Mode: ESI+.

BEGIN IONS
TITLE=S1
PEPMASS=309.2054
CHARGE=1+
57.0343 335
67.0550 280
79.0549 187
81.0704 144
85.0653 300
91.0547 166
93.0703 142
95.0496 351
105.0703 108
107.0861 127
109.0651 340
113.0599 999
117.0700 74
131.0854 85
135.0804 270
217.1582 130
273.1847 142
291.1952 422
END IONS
Composition C18H29O4+; not identified further. (p = 0.97). Collision energy 27.5.
Fragment ions: m/z 291.1952 C18H27O3+ | m/z 273.1847 C18H25O2+ | m/z 217.1582 C15H21O+ | m/z 135.0804 C9H11O+ | m/z 131.0854 C10H11+ | m/z 117.0700 C9H9+ | m/z 113.0599 C6H9O2+ | m/z 109.0651 C7H9O+ | m/z 107.0861 C8H11+ | m/z 105.0703 C8H9+ | m/z 95.0496 C6H7O+ | m/z 93.0703 C7H9+ | m/z 91.0547 C7H7+ | m/z 85.0653 C5H9O+ | m/z 81.0704 C6H9+ | m/z 79.0549 C6H7+ | m/z 67.0550 C5H7+ | m/z 57.0343 C3H5O+
Candidates for C18H28O4 [M+H]+, with the chance of each: 9-L1-PhytoP (LMFA02030005), CCC1=C(C=CC(O)CCCCCCCC(=O)O)CCC1=O: 0.11 | not listed: 0.89

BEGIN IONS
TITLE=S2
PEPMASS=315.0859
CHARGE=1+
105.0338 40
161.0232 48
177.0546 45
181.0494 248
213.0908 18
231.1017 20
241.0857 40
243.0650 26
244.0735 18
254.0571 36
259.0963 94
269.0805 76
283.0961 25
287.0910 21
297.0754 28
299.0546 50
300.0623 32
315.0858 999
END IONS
Likely formula C17H14O6 ([M+H]+, ion C17H15O6+). (p = 1.00). Collision energy 27.5.
Fragment ions: m/z 315.0858 C17H15O6+ (precursor) | m/z 300.0623 C16H12O6+• | m/z 299.0546 C16H11O6+ | m/z 297.0754 C17H13O5+ | m/z 287.0910 C16H15O5+ | m/z 269.0805 C16H13O4+ | m/z 259.0963 C15H15O4+ | m/z 254.0571 C15H10O4+• | m/z 243.0650 C14H11O4+ | m/z 241.0857 C15H13O3+ | m/z 231.1017 C14H15O3+ | m/z 213.0908 C14H13O2+ | m/z 181.0494 C9H9O4+ | m/z 177.0546 C10H9O3+ | m/z 161.0232 C9H5O3+ | m/z 105.0338 C7H5O+

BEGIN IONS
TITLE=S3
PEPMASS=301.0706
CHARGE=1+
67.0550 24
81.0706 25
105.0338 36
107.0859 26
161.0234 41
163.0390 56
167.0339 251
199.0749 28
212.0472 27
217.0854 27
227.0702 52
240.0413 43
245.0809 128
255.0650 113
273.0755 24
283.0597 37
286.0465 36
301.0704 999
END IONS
Composition C16H13O6+; not identified further. (p = 1.00). Collision energy 27.5.
Fragment ions: m/z 301.0704 C16H13O6+ (precursor) | m/z 286.0465 C15H10O6+• | m/z 283.0597 C16H11O5+ | m/z 273.0755 C15H13O5+ | m/z 255.0650 C15H11O4+ | m/z 245.0809 C14H13O4+ | m/z 240.0413 C14H8O4+• | m/z 227.0702 C14H11O3+ | m/z 217.0854 C13H13O3+ | m/z 212.0472 C13H8O3+• | m/z 199.0749 C13H11O2+ | m/z 167.0339 C8H7O4+ | m/z 163.0390 C9H7O3+ | m/z 161.0234 C9H5O3+ | m/z 105.0338 C7H5O+ | m/z 67.0550 C5H7+

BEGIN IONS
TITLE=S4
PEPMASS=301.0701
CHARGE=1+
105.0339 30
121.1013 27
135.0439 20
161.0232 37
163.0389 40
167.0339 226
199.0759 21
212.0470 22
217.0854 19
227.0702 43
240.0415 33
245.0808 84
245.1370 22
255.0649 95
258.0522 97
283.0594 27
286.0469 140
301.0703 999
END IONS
Composition C16H13O6+; not identified further. (p = 1.00). Collision energy 27.5.
Fragment ions: m/z 301.0703 C16H13O6+ (precursor) | m/z 286.0469 C15H10O6+• | m/z 283.0594 C16H11O5+ | m/z 258.0522 C14H10O5+• | m/z 255.0649 C15H11O4+ | m/z 245.0808 C14H13O4+ | m/z 240.0415 C14H8O4+• | m/z 227.0702 C14H11O3+ | m/z 217.0854 C13H13O3+ | m/z 199.0759 C13H11O2+ | m/z 167.0339 C8H7O4+ | m/z 163.0389 C9H7O3+ | m/z 161.0232 C9H5O3+ | m/z 135.0439 C8H7O2+ | m/z 105.0339 C7H5O+

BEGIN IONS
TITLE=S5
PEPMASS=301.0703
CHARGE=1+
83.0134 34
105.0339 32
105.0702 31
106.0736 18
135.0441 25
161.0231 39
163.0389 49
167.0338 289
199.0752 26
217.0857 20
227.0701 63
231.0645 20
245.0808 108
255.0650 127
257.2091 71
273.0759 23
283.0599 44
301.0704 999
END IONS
Composition C16H13O6+; not identified further. (p = 1.00). Collision energy 27.5.
Fragment ions: m/z 301.0704 C16H13O6+ (precursor) | m/z 283.0599 C16H11O5+ | m/z 273.0759 C15H13O5+ | m/z 255.0650 C15H11O4+ | m/z 245.0808 C14H13O4+ | m/z 231.0645 C13H11O4+ | m/z 227.0701 C14H11O3+ | m/z 217.0857 C13H13O3+ | m/z 199.0752 C13H11O2+ | m/z 167.0338 C8H7O4+ | m/z 163.0389 C9H7O3+ | m/z 161.0231 C9H5O3+ | m/z 135.0441 C8H7O2+ | m/z 105.0702 C8H9+ | m/z 105.0339 C7H5O+ | m/z 83.0134 C4H3O2+

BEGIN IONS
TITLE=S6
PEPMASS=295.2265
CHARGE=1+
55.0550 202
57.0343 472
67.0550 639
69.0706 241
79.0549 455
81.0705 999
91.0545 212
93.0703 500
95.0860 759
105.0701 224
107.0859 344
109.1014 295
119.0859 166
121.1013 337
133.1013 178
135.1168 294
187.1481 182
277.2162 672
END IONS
Composition C18H31O3+; not identified further. (p = 1.00). Collision energy 27.5.
Fragment ions: m/z 277.2162 C18H29O2+ | m/z 135.1168 C10H15+ | m/z 133.1013 C10H13+ | m/z 121.1013 C9H13+ | m/z 119.0859 C9H11+ | m/z 109.1014 C8H13+ | m/z 107.0859 C8H11+ | m/z 105.0701 C8H9+ | m/z 95.0860 C7H11+ | m/z 93.0703 C7H9+ | m/z 91.0545 C7H7+ | m/z 81.0705 C6H9+ | m/z 79.0549 C6H7+ | m/z 69.0706 C5H9+ | m/z 67.0550 C5H7+ | m/z 57.0343 C3H5O+ | m/z 55.0550 C4H7+

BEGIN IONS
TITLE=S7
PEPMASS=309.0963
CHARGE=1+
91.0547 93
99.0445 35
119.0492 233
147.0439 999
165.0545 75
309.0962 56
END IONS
Composition C15H17O7+; not identified further. (p = 1.00). Collision energy 27.5.
Fragment ions: m/z 309.0962 C15H17O7+ (precursor) | m/z 165.0545 C9H9O3+ | m/z 147.0439 C9H7O2+ | m/z 119.0492 C8H7O+ | m/z 91.0547 C7H7+

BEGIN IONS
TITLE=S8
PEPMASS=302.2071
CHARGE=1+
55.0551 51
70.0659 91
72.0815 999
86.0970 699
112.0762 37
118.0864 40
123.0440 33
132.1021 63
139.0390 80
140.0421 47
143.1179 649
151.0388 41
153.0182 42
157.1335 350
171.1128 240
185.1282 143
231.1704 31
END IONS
Likely formula C14H27N3O4 ([M+H]+, ion C14H28N3O4+). (p = 0.97). Collision energy 27.5.
Fragment ions: m/z 185.1282 C9H17N2O2+ | m/z 171.1128 C8H15N2O2+ | m/z 157.1335 C8H17N2O+ | m/z 153.0182 C7H5O4+ | m/z 151.0388 C8H7O3+ | m/z 143.1179 C7H15N2O+ | m/z 139.0390 C7H7O3+ | m/z 132.1021 C6H14NO2+ | m/z 118.0864 C5H12NO2+ | m/z 86.0970 C5H12N+ | m/z 72.0815 C4H10N+ | m/z 70.0659 C4H8N+ | m/z 55.0551 C4H7+
Candidates for C14H27N3O4 [M+H]+, with the chance of each: Ala-Val-Ile, CCC(C)C(NC(=O)C(NC(=O)C(C)N)C(C)C)C(=O)O: 0.17 | Ala-Val-Leu, CC(C)CC(NC(=O)C(NC(=O)C(C)N)C(C)C)C(=O)O: 0.12 | not listed: 0.71

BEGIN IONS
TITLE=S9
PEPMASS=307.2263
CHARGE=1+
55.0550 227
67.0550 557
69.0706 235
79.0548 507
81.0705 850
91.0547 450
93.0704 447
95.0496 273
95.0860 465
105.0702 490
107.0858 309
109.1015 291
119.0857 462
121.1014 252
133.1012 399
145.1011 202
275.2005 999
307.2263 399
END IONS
Composition C19H31O3+; not identified further. (p = 1.00). Collision energy 27.5.
Fragment ions: m/z 307.2263 C19H31O3+ (precursor) | m/z 275.2005 C18H27O2+ | m/z 145.1011 C11H13+ | m/z 133.1012 C10H13+ | m/z 121.1014 C9H13+ | m/z 119.0857 C9H11+ | m/z 109.1015 C8H13+ | m/z 107.0858 C8H11+ | m/z 105.0702 C8H9+ | m/z 95.0860 C7H11+ | m/z 95.0496 C6H7O+ | m/z 93.0704 C7H9+ | m/z 91.0547 C7H7+ | m/z 81.0705 C6H9+ | m/z 79.0548 C6H7+ | m/z 69.0706 C5H9+ | m/z 67.0550 C5H7+ | m/z 55.0550 C4H7+
Candidates for C19H30O3 [M+H]+, with the chance of each: CCC=CCC1C(=O)C=CC1CCCCCCCC(=O)OC: 0.10 | not listed: 0.90

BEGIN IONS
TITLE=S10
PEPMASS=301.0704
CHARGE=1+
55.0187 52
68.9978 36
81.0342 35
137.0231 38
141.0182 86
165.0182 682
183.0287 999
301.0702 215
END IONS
Composition C16H13O6+; not identified further. (p = 1.00). Collision energy 27.5.
Fragment ions: m/z 301.0702 C16H13O6+ (precursor) | m/z 183.0287 C8H7O5+ | m/z 165.0182 C8H5O4+ | m/z 141.0182 C6H5O4+ | m/z 55.0187 C3H3O+

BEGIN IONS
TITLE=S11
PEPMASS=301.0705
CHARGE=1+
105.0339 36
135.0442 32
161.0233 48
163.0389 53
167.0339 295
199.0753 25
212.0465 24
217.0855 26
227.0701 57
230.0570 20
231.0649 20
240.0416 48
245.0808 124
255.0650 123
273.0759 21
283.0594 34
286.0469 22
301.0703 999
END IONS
Composition C16H13O6+; not identified further. (p = 1.00). Collision energy 27.5.
Fragment ions: m/z 301.0703 C16H13O6+ (precursor) | m/z 283.0594 C16H11O5+ | m/z 273.0759 C15H13O5+ | m/z 255.0650 C15H11O4+ | m/z 245.0808 C14H13O4+ | m/z 240.0416 C14H8O4+• | m/z 231.0649 C13H11O4+ | m/z 227.0701 C14H11O3+ | m/z 217.0855 C13H13O3+ | m/z 199.0753 C13H11O2+ | m/z 167.0339 C8H7O4+ | m/z 163.0389 C9H7O3+ | m/z 161.0233 C9H5O3+ | m/z 135.0442 C8H7O2+ | m/z 105.0339 C7H5O+

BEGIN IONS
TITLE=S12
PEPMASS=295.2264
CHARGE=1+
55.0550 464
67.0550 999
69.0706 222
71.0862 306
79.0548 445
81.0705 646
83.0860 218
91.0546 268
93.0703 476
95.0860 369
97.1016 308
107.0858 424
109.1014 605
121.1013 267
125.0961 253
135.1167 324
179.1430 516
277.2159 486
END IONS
Composition C18H31O3+; not identified further. (p = 1.00). Collision energy 27.5.
Fragment ions: m/z 277.2159 C18H29O2+ | m/z 179.1430 C12H19O+ | m/z 135.1167 C10H15+ | m/z 125.0961 C8H13O+ | m/z 121.1013 C9H13+ | m/z 109.1014 C8H13+ | m/z 107.0858 C8H11+ | m/z 97.1016 C7H13+ | m/z 95.0860 C7H11+ | m/z 93.0703 C7H9+ | m/z 91.0546 C7H7+ | m/z 83.0860 C6H11+ | m/z 81.0705 C6H9+ | m/z 79.0548 C6H7+ | m/z 71.0862 C5H11+ | m/z 69.0706 C5H9+ | m/z 67.0550 C5H7+ | m/z 55.0550 C4H7+

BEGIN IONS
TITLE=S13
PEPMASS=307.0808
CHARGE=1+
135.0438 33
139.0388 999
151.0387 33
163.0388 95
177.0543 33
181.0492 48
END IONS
Neutral formula C15H14O7 ([M+H]+); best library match Epigallocatechin, SMILES Oc1cc(O)c2c(c1)OC(c1cc(O)c(O)c(O)c1)C(O)C2. Collision energy 27.5.
Fragment ions: m/z 181.0492 C9H9O4+ | m/z 177.0543 C10H9O3+ | m/z 163.0388 C9H7O3+ | m/z 151.0387 C8H7O3+ | m/z 139.0388 C7H7O3+ | m/z 135.0438 C8H7O2+

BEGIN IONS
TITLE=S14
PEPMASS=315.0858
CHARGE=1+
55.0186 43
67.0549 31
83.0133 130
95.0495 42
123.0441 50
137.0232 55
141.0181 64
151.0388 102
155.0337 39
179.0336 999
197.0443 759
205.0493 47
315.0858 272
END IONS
Likely formula C17H14O6 ([M+H]+, ion C17H15O6+). (p = 0.82). Collision energy 27.5.
Fragment ions: m/z 315.0858 C17H15O6+ (precursor) | m/z 205.0493 C11H9O4+ | m/z 197.0443 C9H9O5+ | m/z 179.0336 C9H7O4+ | m/z 151.0388 C8H7O3+ | m/z 141.0181 C6H5O4+ | m/z 137.0232 C7H5O3+ | m/z 123.0441 C7H7O2+ | m/z 95.0495 C6H7O+ | m/z 83.0133 C4H3O2+ | m/z 55.0186 C3H3O+

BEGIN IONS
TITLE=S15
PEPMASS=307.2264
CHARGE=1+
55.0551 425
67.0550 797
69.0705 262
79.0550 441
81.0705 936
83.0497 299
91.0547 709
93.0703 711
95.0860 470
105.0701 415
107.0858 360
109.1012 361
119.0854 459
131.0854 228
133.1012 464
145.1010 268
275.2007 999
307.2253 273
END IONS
Composition C19H31O3+; not identified further. (p = 1.00). Collision energy 27.5.
Fragment ions: m/z 307.2253 C19H31O3+ (precursor) | m/z 275.2007 C18H27O2+ | m/z 145.1010 C11H13+ | m/z 133.1012 C10H13+ | m/z 131.0854 C10H11+ | m/z 119.0854 C9H11+ | m/z 109.1012 C8H13+ | m/z 107.0858 C8H11+ | m/z 105.0701 C8H9+ | m/z 95.0860 C7H11+ | m/z 93.0703 C7H9+ | m/z 91.0547 C7H7+ | m/z 83.0497 C5H7O+ | m/z 81.0705 C6H9+ | m/z 79.0550 C6H7+ | m/z 69.0705 C5H9+ | m/z 67.0550 C5H7+ | m/z 55.0551 C4H7+
Candidates for C19H30O3 [M+H]+, with the chance of each: CCC=CCC1C(=O)C=CC1CCCCCCCC(=O)OC: 0.10 | not listed: 0.90

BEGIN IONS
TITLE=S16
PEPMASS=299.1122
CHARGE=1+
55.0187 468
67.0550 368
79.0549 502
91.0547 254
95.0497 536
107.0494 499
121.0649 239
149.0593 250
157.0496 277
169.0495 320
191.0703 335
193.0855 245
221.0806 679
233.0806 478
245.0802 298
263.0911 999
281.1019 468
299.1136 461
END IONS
Likely formula C14H18O7 ([M+H]+, ion C14H19O7+). (p = 0.82). Collision energy 27.5.
Fragment ions: m/z 299.1136 C14H19O7+ (precursor) | m/z 281.1019 C14H17O6+ | m/z 263.0911 C14H15O5+ | m/z 245.0802 C14H13O4+ | m/z 233.0806 C13H13O4+ | m/z 221.0806 C12H13O4+ | m/z 193.0855 C11H13O3+ | m/z 191.0703 C11H11O3+ | m/z 169.0495 C8H9O4+ | m/z 157.0496 C7H9O4+ | m/z 149.0593 C9H9O2+ | m/z 121.0649 C8H9O+ | m/z 107.0494 C7H7O+ | m/z 95.0497 C6H7O+ | m/z 91.0547 C7H7+ | m/z 79.0549 C6H7+ | m/z 67.0550 C5H7+ | m/z 55.0187 C3H3O+

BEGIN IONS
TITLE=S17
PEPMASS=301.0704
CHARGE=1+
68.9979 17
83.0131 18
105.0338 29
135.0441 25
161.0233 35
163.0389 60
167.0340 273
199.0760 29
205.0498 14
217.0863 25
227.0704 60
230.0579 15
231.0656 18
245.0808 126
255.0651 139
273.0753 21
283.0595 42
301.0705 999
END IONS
Composition C16H13O6+; not identified further. (p = 1.00). Collision energy 27.5.
Fragment ions: m/z 301.0705 C16H13O6+ (precursor) | m/z 283.0595 C16H11O5+ | m/z 273.0753 C15H13O5+ | m/z 255.0651 C15H11O4+ | m/z 245.0808 C14H13O4+ | m/z 231.0656 C13H11O4+ | m/z 227.0704 C14H11O3+ | m/z 217.0863 C13H13O3+ | m/z 205.0498 C11H9O4+ | m/z 199.0760 C13H11O2+ | m/z 167.0340 C8H7O4+ | m/z 163.0389 C9H7O3+ | m/z 161.0233 C9H5O3+ | m/z 135.0441 C8H7O2+ | m/z 105.0338 C7H5O+ | m/z 83.0131 C4H3O2+ | m/z 68.9979 C3HO2+

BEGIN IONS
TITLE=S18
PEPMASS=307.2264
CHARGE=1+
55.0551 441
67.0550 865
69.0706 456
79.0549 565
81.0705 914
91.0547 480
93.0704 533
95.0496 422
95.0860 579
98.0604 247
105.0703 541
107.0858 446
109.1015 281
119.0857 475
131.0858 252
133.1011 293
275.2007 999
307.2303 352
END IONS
Composition C19H31O3+; not identified further. (p = 1.00). Collision energy 27.5.
Fragment ions: m/z 307.2303 C19H31O3+ (precursor) | m/z 275.2007 C18H27O2+ | m/z 133.1011 C10H13+ | m/z 131.0858 C10H11+ | m/z 119.0857 C9H11+ | m/z 109.1015 C8H13+ | m/z 107.0858 C8H11+ | m/z 105.0703 C8H9+ | m/z 95.0860 C7H11+ | m/z 95.0496 C6H7O+ | m/z 93.0704 C7H9+ | m/z 91.0547 C7H7+ | m/z 81.0705 C6H9+ | m/z 79.0549 C6H7+ | m/z 69.0706 C5H9+ | m/z 67.0550 C5H7+ | m/z 55.0551 C4H7+

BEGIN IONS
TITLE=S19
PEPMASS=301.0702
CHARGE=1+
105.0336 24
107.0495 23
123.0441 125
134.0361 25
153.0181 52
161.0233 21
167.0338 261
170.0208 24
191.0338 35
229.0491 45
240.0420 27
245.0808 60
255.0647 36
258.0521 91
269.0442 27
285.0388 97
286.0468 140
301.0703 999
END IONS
Composition C16H13O6+; not identified further. (p = 1.00). Collision energy 27.5.
Fragment ions: m/z 301.0703 C16H13O6+ (precursor) | m/z 286.0468 C15H10O6+• | m/z 285.0388 C15H9O6+ | m/z 269.0442 C15H9O5+ | m/z 258.0521 C14H10O5+• | m/z 255.0647 C15H11O4+ | m/z 245.0808 C14H13O4+ | m/z 240.0420 C14H8O4+• | m/z 229.0491 C13H9O4+ | m/z 191.0338 C10H7O4+ | m/z 167.0338 C8H7O4+ | m/z 161.0233 C9H5O3+ | m/z 153.0181 C7H5O4+ | m/z 123.0441 C7H7O2+ | m/z 107.0495 C7H7O+ | m/z 105.0336 C7H5O+

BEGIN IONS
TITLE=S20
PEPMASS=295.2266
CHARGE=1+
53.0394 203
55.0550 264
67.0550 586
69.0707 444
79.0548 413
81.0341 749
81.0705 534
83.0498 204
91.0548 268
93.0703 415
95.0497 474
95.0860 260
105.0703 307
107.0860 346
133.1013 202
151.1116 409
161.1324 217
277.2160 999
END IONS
Composition C18H31O3+; not identified further. (p = 1.00). Collision energy 27.5.
Fragment ions: m/z 277.2160 C18H29O2+ | m/z 161.1324 C12H17+ | m/z 151.1116 C10H15O+ | m/z 133.1013 C10H13+ | m/z 107.0860 C8H11+ | m/z 105.0703 C8H9+ | m/z 95.0860 C7H11+ | m/z 95.0497 C6H7O+ | m/z 93.0703 C7H9+ | m/z 91.0548 C7H7+ | m/z 83.0498 C5H7O+ | m/z 81.0705 C6H9+ | m/z 81.0341 C5H5O+ | m/z 79.0548 C6H7+ | m/z 69.0707 C5H9+ | m/z 67.0550 C5H7+ | m/z 55.0550 C4H7+ | m/z 53.0394 C4H5+

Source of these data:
Organism listed for the study: Cyperus rotundus
MS platform: Q Exactive
Study: Reference metabolome of Cyperus rotundus, several tissues, redundant spectra removed
